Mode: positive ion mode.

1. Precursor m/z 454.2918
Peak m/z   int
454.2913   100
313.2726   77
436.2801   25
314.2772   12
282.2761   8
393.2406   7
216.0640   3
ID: Level 3: LPE 16:0 | C21H44NO7P | [M+H]+. It comes off at 258 s.
Peaks: 313.2726 C19H37O3+ (C2H8NO4P lost); 436.2801 C21H43NO6P+ (H2O lost); 454.2913 precursor

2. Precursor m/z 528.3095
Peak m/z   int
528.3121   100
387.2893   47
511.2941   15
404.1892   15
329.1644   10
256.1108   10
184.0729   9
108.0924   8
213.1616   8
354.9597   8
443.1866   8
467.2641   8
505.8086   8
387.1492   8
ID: Precursor ion composition C27H47NO7P+; no structure assigned. It comes off at 268 s.
Peaks: 184.0729 C5H15NO4P+; 256.1108 C19H14N+; 387.2893 C25H39O3+ (C2H8NO4P lost); 528.3121 precursor

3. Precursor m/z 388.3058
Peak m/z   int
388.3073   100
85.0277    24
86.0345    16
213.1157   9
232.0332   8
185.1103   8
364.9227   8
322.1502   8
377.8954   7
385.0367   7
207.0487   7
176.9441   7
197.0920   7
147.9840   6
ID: acylcarnitine; CAR 14:0;O; C21H41NO5; [M+H]+. It comes off at 193 s.
Peaks: 85.0277 C4H5O2+; 388.3073 precursor

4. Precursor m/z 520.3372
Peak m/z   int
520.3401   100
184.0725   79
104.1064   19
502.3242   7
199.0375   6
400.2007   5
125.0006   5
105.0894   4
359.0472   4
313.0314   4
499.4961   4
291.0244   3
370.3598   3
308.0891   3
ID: Level 3: LPC 18:2 | C26H50NO7P | [M+H]+. It comes off at 244 s.
Peaks: 104.1064 C5H14NO+; 184.0725 C5H15NO4P+; 199.0375 C12H7O3+; 308.0891 C11H19NO7P+; 502.3242 C26H49NO6P+ (H2O lost); 520.3401 precursor

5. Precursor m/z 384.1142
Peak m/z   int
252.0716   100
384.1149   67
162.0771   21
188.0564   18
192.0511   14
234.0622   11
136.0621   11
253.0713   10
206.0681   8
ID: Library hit: S-N6-succinyladenosine; C14H17N5O8; [M+H]+; OC1C(O)C(CO)OC1n1cnc2c(NC(CC(=O)O)C(=O)O)ncnc21. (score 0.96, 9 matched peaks). It comes off at 100 s.
Peaks: 162.0771 C7H8N5+; 188.0564 C8H6N5O+ (C6H12O7 lost); 192.0511 C7H6N5O2+ (C7H12O6 lost); 252.0716 C9H10N5O4+ (C5H8O4 lost); 253.0713 C13H9N4O2+ (CH9NO6 lost); 384.1149 precursor

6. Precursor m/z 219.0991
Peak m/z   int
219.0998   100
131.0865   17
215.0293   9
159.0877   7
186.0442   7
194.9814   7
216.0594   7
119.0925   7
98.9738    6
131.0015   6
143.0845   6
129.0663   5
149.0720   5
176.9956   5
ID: Unassigned. It comes off at 136 s.

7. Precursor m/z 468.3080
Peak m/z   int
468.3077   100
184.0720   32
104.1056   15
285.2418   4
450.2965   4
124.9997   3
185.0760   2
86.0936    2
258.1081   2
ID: LPC 14:0, C22H46NO7P, [M+H]+; lysophosphatidylcholine by its class-specific fragments. It comes off at 216 s.
Peaks: 104.1056 C5H14NO+; 124.9997 C2H6O4P+; 184.0720 C5H15NO4P+; 258.1081 C8H21NO6P+; 285.2418 C17H33O3+ (C5H14NO4P lost); 450.2965 C22H45NO6P+ (H2O lost); 468.3077 precursor

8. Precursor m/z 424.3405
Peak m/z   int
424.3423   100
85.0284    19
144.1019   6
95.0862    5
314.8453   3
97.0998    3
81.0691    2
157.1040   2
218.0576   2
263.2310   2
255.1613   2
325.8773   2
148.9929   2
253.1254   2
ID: The ion is C25H46NO4+. Estimated probability 0.96. It comes off at 267 s.
Peaks: 81.0691 C6H9+; 85.0284 C4H5O2+; 97.0998 C7H13+; 144.1019 C7H14NO2+; 424.3423 precursor

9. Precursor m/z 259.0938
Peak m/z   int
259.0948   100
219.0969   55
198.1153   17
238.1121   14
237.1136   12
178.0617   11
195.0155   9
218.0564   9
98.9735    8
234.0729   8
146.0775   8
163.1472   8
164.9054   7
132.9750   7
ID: Not annotated. It comes off at 135 s.

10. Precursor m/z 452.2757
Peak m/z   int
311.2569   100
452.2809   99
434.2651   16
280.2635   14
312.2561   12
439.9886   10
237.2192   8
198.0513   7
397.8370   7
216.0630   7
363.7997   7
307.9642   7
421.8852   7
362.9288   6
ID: Fragments are those of a lysophosphatidylethanolamine. Mass fits LPE 16:1, C21H42NO7P, as [M+H]+. It comes off at 224 s.
Peaks: 198.0513 C5H13NO5P+; 216.0630 C5H15NO6P+; 237.2192 C16H29O+; 280.2635 C18H34NO+ (C3H9O6P lost); 311.2569 C19H35O3+ (C2H8NO4P lost); 434.2651 C21H41NO6P+ (H2O lost)

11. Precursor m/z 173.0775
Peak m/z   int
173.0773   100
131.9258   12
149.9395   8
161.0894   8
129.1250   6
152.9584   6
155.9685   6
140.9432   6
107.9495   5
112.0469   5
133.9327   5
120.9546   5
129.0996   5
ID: No confident match or formula. It comes off at 219 s.

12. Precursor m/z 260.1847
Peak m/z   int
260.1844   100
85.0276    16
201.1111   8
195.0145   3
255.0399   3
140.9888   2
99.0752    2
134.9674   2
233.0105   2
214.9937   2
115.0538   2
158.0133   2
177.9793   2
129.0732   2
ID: The ion is C13H26NO4+. Estimated probability 0.99. It comes off at 127 s.
Peaks: 85.0276 C4H5O2+ (C9H21NO2 lost); 115.0538 C9H7+ (C4H19NO4 lost); 201.1111 C10H17O4+ (C3H9N lost); 260.1844 precursor

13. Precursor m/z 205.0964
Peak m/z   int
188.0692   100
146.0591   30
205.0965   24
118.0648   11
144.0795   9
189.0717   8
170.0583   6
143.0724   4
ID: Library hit: Tryptophan; C11H12N2O2; [M+H]+; NC(Cc1c[nH]c2ccccc12)C(=O)O. The spectrum does not separate it from O=C(O)CNCc1c[nH]c2ccccc12. It comes off at 102 s.
Peaks: 118.0648 C8H8N+ (C3H5NO2 lost); 144.0795 C10H10N+ (CH3NO2 lost); 146.0591 C9H8NO+ (C2H5NO lost); 188.0692 C11H10NO2+ (NH3 lost); 205.0965 precursor

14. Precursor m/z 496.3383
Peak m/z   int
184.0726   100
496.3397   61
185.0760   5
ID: The ion is C24H51NO7P+. Estimated probability 0.99. It comes off at 249 s.
Peaks: 184.0726 C5H15NO4P+; 496.3397 precursor

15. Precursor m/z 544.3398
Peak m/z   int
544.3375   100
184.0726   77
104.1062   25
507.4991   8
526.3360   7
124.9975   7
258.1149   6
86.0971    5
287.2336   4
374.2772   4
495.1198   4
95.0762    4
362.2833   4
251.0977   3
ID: LPC 20:4, C28H50NO7P, [M+H]+; lysophosphatidylcholine by its class-specific fragments. It comes off at 246 s.
Peaks: 104.1062 C5H14NO+; 184.0726 C5H15NO4P+; 362.2833 C26H36N+ (C2H15O7P lost); 544.3375 precursor

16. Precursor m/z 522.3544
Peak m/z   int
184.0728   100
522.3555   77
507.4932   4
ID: The ion is C26H53NO7P+. Likely class: Glycerophospholipids. Estimated probability 1.00. It comes off at 267 s.
Peaks: 184.0728 C5H15NO4P+; 522.3555 precursor

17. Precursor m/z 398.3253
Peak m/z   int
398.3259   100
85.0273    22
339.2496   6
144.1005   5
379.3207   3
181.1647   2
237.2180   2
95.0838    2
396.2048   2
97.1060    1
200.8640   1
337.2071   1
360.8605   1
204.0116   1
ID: [M+H]+ of CAR 16:1, C23H43NO4 (rule-based lipid annotation). It comes off at 250 s.
Peaks: 85.0273 C4H5O2+; 144.1005 C7H14NO2+; 398.3259 precursor

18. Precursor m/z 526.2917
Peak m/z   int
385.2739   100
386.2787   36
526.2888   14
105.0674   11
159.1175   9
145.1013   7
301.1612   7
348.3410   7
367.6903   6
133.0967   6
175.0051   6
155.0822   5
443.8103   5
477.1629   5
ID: LPE 22:6, C27H44NO7P, [M+H]+; lysophosphatidylethanolamine by its class-specific fragments. It comes off at 238 s.
Peaks: 145.1013 C11H13+; 155.0822 C5H16O3P+; 385.2739 C25H37O3+ (C2H8NO4P lost); 526.2888 precursor

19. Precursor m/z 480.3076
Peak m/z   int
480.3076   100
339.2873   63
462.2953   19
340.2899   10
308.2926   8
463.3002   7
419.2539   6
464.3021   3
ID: [M+H]+ of LPE 18:1, C23H46NO7P (rule-based lipid annotation). It comes off at 271 s.
Peaks: 308.2926 C20H38NO+ (C3H9O6P lost); 339.2873 C21H39O3+ (C2H8NO4P lost); 419.2539 C21H40O6P+ (C2H7NO lost); 462.2953 C23H45NO6P+ (H2O lost); 480.3076 precursor

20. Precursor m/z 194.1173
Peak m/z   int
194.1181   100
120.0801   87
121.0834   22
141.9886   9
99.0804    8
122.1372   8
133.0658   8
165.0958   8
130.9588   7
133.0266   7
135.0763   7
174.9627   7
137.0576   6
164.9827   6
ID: Likely formula C11H15NO2 ([M+H]+, ion C11H16NO2+). Estimated probability 0.90. It comes off at 120 s.
Structure candidates for C11H15NO2 [M+H]+, most likely first: Ethyl L-phenylalanate, CCOC(=O)C(N)Cc1ccccc1 (0.13); not listed (0.87)
Peaks: 99.0804 C6H11O+ (C5H5NO lost); 120.0801 C8H10N+ (C3H6O2 lost); 194.1181 precursor

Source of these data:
Source: Mus musculus
Acquired on: Bruker impact HD (Q-TOF)
Study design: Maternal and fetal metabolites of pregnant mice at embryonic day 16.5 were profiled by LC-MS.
Time: embryonic day 16.5
Title: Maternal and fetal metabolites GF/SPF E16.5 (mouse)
